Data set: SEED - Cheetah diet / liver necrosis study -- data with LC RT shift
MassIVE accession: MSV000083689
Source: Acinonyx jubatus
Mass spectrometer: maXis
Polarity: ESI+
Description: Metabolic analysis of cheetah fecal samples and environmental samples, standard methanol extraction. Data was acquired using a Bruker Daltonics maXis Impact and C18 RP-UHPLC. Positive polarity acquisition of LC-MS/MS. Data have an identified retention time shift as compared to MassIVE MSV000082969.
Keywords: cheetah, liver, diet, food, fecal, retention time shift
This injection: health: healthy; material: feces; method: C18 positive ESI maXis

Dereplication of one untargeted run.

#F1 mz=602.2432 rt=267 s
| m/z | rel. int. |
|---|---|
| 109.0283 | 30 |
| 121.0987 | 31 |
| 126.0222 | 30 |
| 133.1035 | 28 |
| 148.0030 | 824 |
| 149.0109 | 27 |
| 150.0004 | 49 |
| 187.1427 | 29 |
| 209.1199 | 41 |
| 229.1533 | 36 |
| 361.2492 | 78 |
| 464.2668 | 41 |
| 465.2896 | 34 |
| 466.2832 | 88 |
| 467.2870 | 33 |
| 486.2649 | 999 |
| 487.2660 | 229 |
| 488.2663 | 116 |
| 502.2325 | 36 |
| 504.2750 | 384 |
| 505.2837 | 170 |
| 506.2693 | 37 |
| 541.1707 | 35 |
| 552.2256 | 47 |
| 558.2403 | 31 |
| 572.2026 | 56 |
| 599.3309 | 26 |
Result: taurodeoxycholic acid 3-sulfate, CC(CCC(=O)NCCS(=O)(=O)O)C1CCC2C3CCC4CC(OS(=O)(=O)O)CCC4(C)C3CC(O)C12C or a close isomer (C26H45NO9S2, [M+Na]+). Likely class: Steroids and steroid derivatives. Confidence 0.98.
Ranked candidates for C26H45NO9S2 [M+Na]+: 0.35 taurodeoxycholic acid 3-sulfate, CC(CCC(=O)NCCS(=O)(=O)O)C1CCC2C3CCC4CC(OS(=O)(=O)O)CCC4(C)C3CC(O)C12C; 0.08 Taurochenodeoxycholic acid 3-sulfate, CC(CCC(=O)NCCS(=O)(=O)O)C1CCC2C3C(O)CC4CC(OS(=O)(=O)O)CCC4(C)C3CCC12C; 0.05 Taurochenodeoxycholic acid 7-sulfate, CC(CCC(=O)NCCS(=O)(=O)O)C1CCC2C3C(OS(=O)(=O)O)CC4CC(O)CCC4(C)C3CCC12C; 0.52 other

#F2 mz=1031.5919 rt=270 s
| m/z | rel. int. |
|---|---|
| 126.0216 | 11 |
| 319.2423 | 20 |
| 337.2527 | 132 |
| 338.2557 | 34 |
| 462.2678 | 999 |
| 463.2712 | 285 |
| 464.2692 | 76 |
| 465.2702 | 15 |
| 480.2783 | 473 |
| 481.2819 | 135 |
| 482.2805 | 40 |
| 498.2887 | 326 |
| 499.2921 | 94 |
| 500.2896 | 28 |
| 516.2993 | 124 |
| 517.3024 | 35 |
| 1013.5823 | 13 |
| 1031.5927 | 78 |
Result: Ion formula C52H91N2O14S2+; adduct and structure open. Likely class: Steroids and steroid derivatives. Confidence 1.00.

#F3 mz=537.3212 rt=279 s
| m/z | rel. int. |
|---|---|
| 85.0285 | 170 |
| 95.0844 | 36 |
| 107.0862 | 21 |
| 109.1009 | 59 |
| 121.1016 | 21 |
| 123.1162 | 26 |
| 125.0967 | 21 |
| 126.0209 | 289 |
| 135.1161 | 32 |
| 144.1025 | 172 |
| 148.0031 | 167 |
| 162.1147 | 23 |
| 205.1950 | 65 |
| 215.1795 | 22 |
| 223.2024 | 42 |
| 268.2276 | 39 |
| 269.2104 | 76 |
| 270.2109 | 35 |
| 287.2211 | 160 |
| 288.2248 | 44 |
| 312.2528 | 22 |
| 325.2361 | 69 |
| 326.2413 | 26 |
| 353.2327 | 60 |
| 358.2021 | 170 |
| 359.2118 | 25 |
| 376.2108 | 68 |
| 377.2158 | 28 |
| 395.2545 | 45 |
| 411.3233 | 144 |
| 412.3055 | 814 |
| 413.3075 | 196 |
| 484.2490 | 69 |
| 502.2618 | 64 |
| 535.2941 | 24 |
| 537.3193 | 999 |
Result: Ion C25H49N2O8S+, likely [M+H]+ of C25H48N2O8S; structure open. Likely class: Fatty Acyls. Confidence 0.93.
Ranked candidates for C25H48N2O8S [M+H]+: 0.22 C[N+](C)(C)CC(CC(=O)[O-])OC(=O)CCCCCCCCCCCCCCC(=O)NCCS(=O)(=O)O (in silico); 0.78 other

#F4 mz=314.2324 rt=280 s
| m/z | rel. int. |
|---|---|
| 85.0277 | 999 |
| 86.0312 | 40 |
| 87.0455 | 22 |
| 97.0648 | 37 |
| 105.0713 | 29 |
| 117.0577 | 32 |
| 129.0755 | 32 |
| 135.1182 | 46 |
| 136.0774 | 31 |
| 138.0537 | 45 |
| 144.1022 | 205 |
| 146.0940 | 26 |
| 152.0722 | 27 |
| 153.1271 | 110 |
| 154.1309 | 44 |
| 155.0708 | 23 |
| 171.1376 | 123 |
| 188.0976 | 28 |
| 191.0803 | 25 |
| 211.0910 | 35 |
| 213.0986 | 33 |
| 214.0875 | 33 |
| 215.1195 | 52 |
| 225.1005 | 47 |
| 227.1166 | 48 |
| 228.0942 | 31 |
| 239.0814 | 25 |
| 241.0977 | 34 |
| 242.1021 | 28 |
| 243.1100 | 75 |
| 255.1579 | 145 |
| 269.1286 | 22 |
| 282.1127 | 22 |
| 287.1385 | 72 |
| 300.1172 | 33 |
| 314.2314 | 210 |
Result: Lipid: CAR 10:1 (C17H31NO4, [M+H]+). Double-bond position and branching are not determined.

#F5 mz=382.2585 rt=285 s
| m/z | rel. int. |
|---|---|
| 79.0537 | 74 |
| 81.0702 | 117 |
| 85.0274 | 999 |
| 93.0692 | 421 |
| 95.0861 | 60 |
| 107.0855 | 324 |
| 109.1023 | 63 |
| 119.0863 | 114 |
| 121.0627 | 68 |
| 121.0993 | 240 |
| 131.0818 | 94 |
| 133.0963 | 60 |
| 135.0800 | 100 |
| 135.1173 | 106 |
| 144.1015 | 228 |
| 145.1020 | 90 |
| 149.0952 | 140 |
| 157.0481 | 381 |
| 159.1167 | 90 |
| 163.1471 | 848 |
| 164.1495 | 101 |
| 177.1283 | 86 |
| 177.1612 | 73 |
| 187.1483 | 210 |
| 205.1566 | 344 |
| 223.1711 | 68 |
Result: acylcarnitine; CAR 14:3;O; C21H35NO5; [M+H]+. Only the carbons, unsaturation and extra oxygens of the chain are known.
